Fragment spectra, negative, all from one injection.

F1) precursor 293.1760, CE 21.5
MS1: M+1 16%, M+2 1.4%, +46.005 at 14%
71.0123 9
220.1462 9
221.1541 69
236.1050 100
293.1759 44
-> The ion is C17H25O4-. Estimated probability 1.00. Eluted at 63 s.
Peaks:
  m/z 221.1541 C14H21O2- loss of C3H4O2
  m/z 236.1050 C13H16O4-•
  m/z 293.1759 precursor

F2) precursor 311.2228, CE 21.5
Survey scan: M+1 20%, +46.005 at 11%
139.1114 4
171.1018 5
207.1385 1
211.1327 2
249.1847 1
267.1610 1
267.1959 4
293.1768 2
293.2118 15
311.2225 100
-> The ion is C18H31O4-. Estimated probability 1.00. Eluted at 68 s.
Peaks:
  m/z 171.1018 C9H15O3-
  m/z 207.1385 C13H19O2-
  m/z 267.1959 C16H27O3- loss of C2H4O
  m/z 293.2118 C18H29O3- loss of H2O
  m/z 311.2225 precursor

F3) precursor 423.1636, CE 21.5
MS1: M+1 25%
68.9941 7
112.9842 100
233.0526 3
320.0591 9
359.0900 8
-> Unknown. Eluted at 69 s.

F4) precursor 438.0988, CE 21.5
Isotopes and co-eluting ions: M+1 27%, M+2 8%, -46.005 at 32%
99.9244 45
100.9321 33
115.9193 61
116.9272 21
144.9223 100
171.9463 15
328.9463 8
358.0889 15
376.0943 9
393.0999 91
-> Unassigned. Eluted at 79 s.

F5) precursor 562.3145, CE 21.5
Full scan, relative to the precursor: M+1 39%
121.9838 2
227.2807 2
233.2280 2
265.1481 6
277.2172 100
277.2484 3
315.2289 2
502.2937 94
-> Fragments are those of a lysophosphatidylcholine. Mass fits LPC 18:3, C26H48NO7P, as [M+HCOO]-. Double-bond position and branching are not determined. Eluted at 79 s.
Peaks:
  m/z 277.2172 C18H29O2-
  m/z 502.2937 C25H45NO7P- loss of C2H4O2

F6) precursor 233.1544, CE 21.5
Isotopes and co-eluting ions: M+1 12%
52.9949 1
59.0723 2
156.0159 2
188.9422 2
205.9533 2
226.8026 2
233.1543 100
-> No confident match or formula. Eluted at 79 s.

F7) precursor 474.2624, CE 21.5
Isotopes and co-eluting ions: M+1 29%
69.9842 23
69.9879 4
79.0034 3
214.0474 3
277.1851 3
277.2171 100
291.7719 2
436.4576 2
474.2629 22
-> Fragments are those of a lysophosphatidylethanolamine. Mass fits LPE 18:3, C23H42NO7P, as [M-H]-. Eluted at 82 s.
Peaks:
  m/z 277.2171 C18H29O2-
  m/z 474.2629 precursor

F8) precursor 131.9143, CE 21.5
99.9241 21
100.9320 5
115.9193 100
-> Not annotated. Eluted at 87 s.

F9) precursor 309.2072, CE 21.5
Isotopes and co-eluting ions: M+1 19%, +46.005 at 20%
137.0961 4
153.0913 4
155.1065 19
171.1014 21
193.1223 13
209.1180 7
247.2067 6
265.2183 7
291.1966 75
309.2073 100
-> C18H29O4-; most likely C18H30O4 as [M-H]-. No structure assigned. Estimated probability 0.99. Eluted at 88 s.
Peaks:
  m/z 137.0961 C9H13O-
  m/z 153.0913 C9H13O2-
  m/z 193.1223 C12H17O2-
  m/z 209.1180 C12H17O3-
  m/z 247.2067 C17H27O- loss of CH2O3
  m/z 291.1966 C18H27O3- loss of H2O
  m/z 309.2073 precursor

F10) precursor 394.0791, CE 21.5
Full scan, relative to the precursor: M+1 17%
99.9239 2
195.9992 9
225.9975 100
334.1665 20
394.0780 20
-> C18H12N5O6-; most likely C18H13N5O6 as [M-H]-. No structure assigned. Estimated probability 0.92. Eluted at 90 s.
Structure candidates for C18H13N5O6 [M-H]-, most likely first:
  1,1-Diphenyl-2-picrylhydrazine, O=[N+]([O-])c1cc([N+](=O)[O-])c(NN(c2ccccc2)c2ccccc2)c([N+](=O)[O-])c1 48%
  1-(2-phenylphenyl)-2-(2,4,6-trinitrophenyl)hydrazine, O=[N+]([O-])c1cc([N+](=O)[O-])c(NNc2ccccc2-c2ccccc2)c([N+](=O)[O-])c1 13%
  not listed 39%

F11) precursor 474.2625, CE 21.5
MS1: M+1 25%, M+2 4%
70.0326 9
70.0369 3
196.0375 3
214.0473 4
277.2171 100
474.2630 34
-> LPE 18:3, C23H42NO7P, [M-H]-; lysophosphatidylethanolamine by its class-specific fragments. Eluted at 93 s.
Peaks:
  m/z 277.2171 C18H29O2-
  m/z 474.2630 precursor

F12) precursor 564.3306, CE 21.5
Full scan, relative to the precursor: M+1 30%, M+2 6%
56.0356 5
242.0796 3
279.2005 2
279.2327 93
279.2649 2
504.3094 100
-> Lipid: LPC 18:2 (C26H50NO7P, [M+HCOO]-). Eluted at 100 s.
Peaks:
  m/z 279.2327 C18H31O2-
  m/z 504.3094 C25H47NO7P- loss of C2H4O2

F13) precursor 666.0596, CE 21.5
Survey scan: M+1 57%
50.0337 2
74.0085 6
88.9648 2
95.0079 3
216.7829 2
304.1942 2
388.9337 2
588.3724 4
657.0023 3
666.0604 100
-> Unknown. Eluted at 101 s.

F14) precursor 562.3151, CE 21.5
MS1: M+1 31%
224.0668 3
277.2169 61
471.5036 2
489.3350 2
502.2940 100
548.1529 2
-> Lipid: LPC 18:3 (C26H48NO7P, [M+HCOO]-). Eluted at 102 s.
Peaks:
  m/z 277.2169 C18H29O2-
  m/z 502.2940 C25H45NO7P- loss of C2H4O2

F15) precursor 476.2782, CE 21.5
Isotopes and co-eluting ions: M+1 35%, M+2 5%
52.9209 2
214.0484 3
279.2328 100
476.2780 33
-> C23H43NO7P-; most likely C23H44NO7P as [M-H]-. No structure assigned. Estimated probability 1.00. Eluted at 106 s.
Peaks:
  m/z 279.2328 C18H31O2-
  m/z 476.2780 precursor

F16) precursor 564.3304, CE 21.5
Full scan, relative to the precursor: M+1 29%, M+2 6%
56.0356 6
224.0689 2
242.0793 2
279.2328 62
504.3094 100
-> LPC 18:2, C26H50NO7P, [M+HCOO]-; lysophosphatidylcholine by its class-specific fragments. Eluted at 111 s.
Peaks:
  m/z 279.2328 C18H31O2-
  m/z 504.3094 C25H47NO7P- loss of C2H4O2

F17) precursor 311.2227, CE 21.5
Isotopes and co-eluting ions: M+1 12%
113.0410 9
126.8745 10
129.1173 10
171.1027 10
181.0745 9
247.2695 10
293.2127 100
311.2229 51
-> C18H31O4-; most likely C18H32O4 as [M-H]-. No structure assigned. Estimated probability 0.94. Eluted at 112 s.
Peaks:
  m/z 171.1027 C9H15O3-
  m/z 293.2127 C18H29O3- loss of H2O
  m/z 311.2229 precursor

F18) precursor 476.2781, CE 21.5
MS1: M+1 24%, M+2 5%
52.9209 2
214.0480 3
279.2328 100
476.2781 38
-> lysophosphatidylethanolamine; LPE 18:2; C23H44NO7P; [M-H]-. Eluted at 116 s.
Peaks:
  m/z 279.2328 C18H31O2-
  m/z 476.2781 precursor

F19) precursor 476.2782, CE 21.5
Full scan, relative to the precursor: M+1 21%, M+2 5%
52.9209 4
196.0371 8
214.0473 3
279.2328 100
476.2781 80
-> C23H43NO7P-; most likely C23H44NO7P as [M-H]-. No structure assigned. Estimated probability 1.00. Eluted at 137 s.
Peaks:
  m/z 196.0371 C5H11NO5P-
  m/z 279.2328 C18H31O2-
  m/z 476.2781 precursor

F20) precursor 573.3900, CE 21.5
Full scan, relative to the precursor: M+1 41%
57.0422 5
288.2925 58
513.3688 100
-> Not annotated. Eluted at 149 s.

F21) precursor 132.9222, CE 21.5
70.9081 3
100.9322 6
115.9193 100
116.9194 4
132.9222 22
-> No confident match or formula. Eluted at 151 s.

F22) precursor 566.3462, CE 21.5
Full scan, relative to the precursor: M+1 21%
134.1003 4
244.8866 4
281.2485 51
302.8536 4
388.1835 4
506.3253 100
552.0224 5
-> Lipid: LPC 18:1 (C26H52NO7P, [M+HCOO]-). Eluted at 168 s.
Peaks:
  m/z 281.2485 C18H33O2-
  m/z 506.3253 C25H49NO7P- loss of C2H4O2

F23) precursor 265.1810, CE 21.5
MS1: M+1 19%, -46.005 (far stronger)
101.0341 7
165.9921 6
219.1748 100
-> The ion is C16H25O3-. Estimated probability 0.99. Eluted at 182 s.
Peaks:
  m/z 219.1748 C15H23O- loss of CH2O2

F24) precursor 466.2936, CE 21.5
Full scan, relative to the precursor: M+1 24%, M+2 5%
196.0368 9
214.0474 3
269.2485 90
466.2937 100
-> Lipid: LPE 17:0 (C22H46NO7P, [M-H]-). The spectrum gives chain length, not branching or attachment site. Eluted at 190 s.
Peaks:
  m/z 269.2485 C17H33O2-
  m/z 466.2937 precursor

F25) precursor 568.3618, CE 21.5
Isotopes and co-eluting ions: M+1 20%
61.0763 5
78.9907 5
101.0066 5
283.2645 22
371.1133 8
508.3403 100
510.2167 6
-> [M+HCOO]- of LPC 18:0, C26H54NO7P (rule-based lipid annotation). Eluted at 241 s.
Peaks:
  m/z 283.2645 C18H35O2-
  m/z 508.3403 C25H51NO7P- loss of C2H4O2

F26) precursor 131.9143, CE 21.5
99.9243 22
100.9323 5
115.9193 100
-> No confident match or formula. Eluted at 270 s.

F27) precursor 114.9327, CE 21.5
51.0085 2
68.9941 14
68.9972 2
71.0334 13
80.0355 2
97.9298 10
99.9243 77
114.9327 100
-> Not annotated. Eluted at 309 s.

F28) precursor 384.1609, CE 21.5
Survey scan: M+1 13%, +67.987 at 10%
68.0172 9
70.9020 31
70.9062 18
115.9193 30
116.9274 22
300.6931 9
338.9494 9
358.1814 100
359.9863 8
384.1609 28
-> Unknown. Eluted at 355 s.

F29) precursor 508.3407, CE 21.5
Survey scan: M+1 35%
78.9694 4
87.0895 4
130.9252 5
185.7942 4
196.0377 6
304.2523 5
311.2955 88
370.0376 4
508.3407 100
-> LPE 20:0, C25H52NO7P, [M-H]-; lysophosphatidylethanolamine by its class-specific fragments. Branching and the place of the chain on the backbone are not determined. Eluted at 391 s.
Peaks:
  m/z 196.0377 C5H11NO5P-
  m/z 311.2955 C20H39O2-
  m/z 508.3407 precursor

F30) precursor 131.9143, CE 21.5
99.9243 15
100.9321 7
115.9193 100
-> Unassigned. Eluted at 427 s.

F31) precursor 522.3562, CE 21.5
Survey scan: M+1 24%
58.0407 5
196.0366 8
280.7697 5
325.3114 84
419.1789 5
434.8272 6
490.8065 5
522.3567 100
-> Fragments are those of a lysophosphatidylethanolamine. Mass fits LPE 21:0, C26H54NO7P, as [M-H]-. Eluted at 456 s.
Peaks:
  m/z 325.3114 C21H41O2-
  m/z 522.3567 precursor

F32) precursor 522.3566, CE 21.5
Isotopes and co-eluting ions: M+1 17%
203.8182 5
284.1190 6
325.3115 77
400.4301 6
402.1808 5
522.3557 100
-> The ion is C26H53NO7P-. Likely class: Glycerophospholipids. Estimated probability 0.91. Eluted at 467 s.
Peaks:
  m/z 325.3115 C21H41O2-
  m/z 522.3557 precursor

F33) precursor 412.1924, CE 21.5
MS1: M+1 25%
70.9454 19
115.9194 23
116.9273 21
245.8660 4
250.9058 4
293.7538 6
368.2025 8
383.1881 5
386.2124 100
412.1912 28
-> No annotation. Eluted at 488 s.

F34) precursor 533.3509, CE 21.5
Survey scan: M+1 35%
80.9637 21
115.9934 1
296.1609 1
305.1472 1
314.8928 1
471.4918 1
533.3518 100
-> Unassigned. Eluted at 496 s.

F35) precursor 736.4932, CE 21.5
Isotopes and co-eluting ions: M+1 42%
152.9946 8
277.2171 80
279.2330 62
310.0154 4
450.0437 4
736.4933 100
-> C41H71NO8P-; most likely C41H72NO8P as [M-H]-. No structure assigned. Likely class: Glycerophospholipids. Estimated probability 1.00. Eluted at 508 s.
Peaks:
  m/z 277.2171 C18H29O2-
  m/z 279.2330 C18H31O2-
  m/z 736.4933 precursor

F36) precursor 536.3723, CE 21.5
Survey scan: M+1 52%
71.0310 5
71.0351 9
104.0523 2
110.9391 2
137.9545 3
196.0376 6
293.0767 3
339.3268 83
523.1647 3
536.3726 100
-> LPE 22:0, C27H56NO7P, [M-H]-; lysophosphatidylethanolamine by its class-specific fragments. Eluted at 509 s.
Peaks:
  m/z 196.0376 C5H11NO5P-
  m/z 339.3268 C22H43O2-
  m/z 536.3726 precursor

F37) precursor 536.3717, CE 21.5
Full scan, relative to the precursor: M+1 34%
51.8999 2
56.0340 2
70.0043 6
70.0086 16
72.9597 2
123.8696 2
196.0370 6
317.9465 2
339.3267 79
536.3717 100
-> [M-H]- of LPE 22:0, C27H56NO7P (rule-based lipid annotation). Eluted at 531 s.
Peaks:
  m/z 196.0370 C5H11NO5P-
  m/z 339.3267 C22H43O2-
  m/z 536.3717 precursor

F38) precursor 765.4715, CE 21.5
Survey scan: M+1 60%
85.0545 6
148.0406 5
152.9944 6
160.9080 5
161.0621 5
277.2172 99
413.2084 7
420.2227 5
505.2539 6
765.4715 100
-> Level 3: PG 18:3_18:3 | C42H71O10P | [M-H]-. Eluted at 533 s.
Peaks:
  m/z 277.2172 C18H29O2-
  m/z 413.2084 C21H34O6P-
  m/z 765.4715 precursor

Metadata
Source: Solanum lycopersicum
Instrument: Thermo Q Exactive Plus Orbitrap
Material: roots
Treatment: control (no waterlogging)
Strain: Moneymaker
Extract: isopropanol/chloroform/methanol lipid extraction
Method: C30 reversed phase, negative mode
Dataset: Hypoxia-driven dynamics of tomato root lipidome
